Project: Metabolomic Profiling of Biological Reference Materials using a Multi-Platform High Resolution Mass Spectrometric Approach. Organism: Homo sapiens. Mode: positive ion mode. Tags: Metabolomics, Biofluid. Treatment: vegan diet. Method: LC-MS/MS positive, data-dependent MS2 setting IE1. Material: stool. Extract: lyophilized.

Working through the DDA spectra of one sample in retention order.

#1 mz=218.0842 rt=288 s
- TOP (> 60 %): 218.0842 [C9H16NO3S+ (precursor)]
- MID (5–25 %): 73.0106 [C3H5S+] / 128.0704 [C6H10NO2+] / 172.0790 [C8H14NOS+]
- LOW (≤ 5 %): 82.0650 [C5H8N+] / 87.0440 [C4H7O2+] / 101.0602 [C5H9O2+] / 109.9662 / 130.0496 [C5H8NO3+] / 131.0065 / 142.0499 [C6H8NO3+] / 146.0926 / 154.0862 [C8H12NO2+] / 158.0269 [C6H8NO2S+] / 159.0653 / 160.0966 [C7H14NO3+] / 166.0867 [C9H12NO2+] / 168.0764 / 182.0813 [C9H12NO3+] / 182.1169 / 186.0871 / 190.1075 / 196.0052 / 200.0744 [C9H14NO2S+] / 200.0898 / 200.1274
ID: Likely formula C9H15NO3S ([M+H]+, ion C9H16NO3S+). Likely class: Carboxylic acids and derivatives. Estimated probability 0.82.

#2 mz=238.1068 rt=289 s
- TOP (> 60 %): 238.1077 [C12H16NO4+ (precursor)]
- HIGH (25–60 %): 138.0549 [C7H8NO2+]
- MID (5–25 %): 55.0545 [C4H7+] / 101.0597 [C5H9O2+]
- LOW (≤ 5 %): 70.0652 [C4H8N+] / 83.0491 [C5H7O+] / 93.0581 / 109.0289 [C6H5O2+] / 135.8682 / 144.8500 / 178.0863 / 192.0642 / 220.0968 [C12H14NO3+]
ID: Composition C12H16NO4+; not identified further. Estimated probability 0.99.
Ranked candidates for C12H16NO4 [M]+: COC(=O)c1ccc[n+](CCCCC(=O)O)c1 (in silico): 19%; COC(=O)c1cccc[n+]1CCCCC(=O)O (in silico): 4%; none of these: 77%

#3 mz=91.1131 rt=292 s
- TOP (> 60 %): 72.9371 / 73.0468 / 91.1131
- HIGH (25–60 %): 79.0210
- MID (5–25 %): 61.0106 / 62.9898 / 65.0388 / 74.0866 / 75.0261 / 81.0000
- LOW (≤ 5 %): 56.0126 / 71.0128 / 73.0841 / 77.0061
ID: Unknown.

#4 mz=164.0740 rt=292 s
- TOP (> 60 %): 129.0369 [C6H9OS+]
- HIGH (25–60 %): 101.0420 [C5H9S+] / 147.0473 [C6H11O2S+]
- MID (5–25 %): 55.9348 / 90.9469 / 100.0756 [C5H10NO+] / 131.0926 / 136.0757
ID: Composition C6H14NO2S+; not identified further. Estimated probability 0.98.

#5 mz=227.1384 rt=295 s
- TOP (> 60 %): 209.1284 [C11H17N2O2+] / 227.1387 [C11H19N2O3+ (precursor)]
- MID (5–25 %): 84.0806 [C5H10N+] / 209.0935
- LOW (≤ 5 %): 141.1020 / 165.0651
ID: Likely formula C11H18N2O3 ([M+H]+, ion C11H19N2O3+). Estimated probability 0.85.
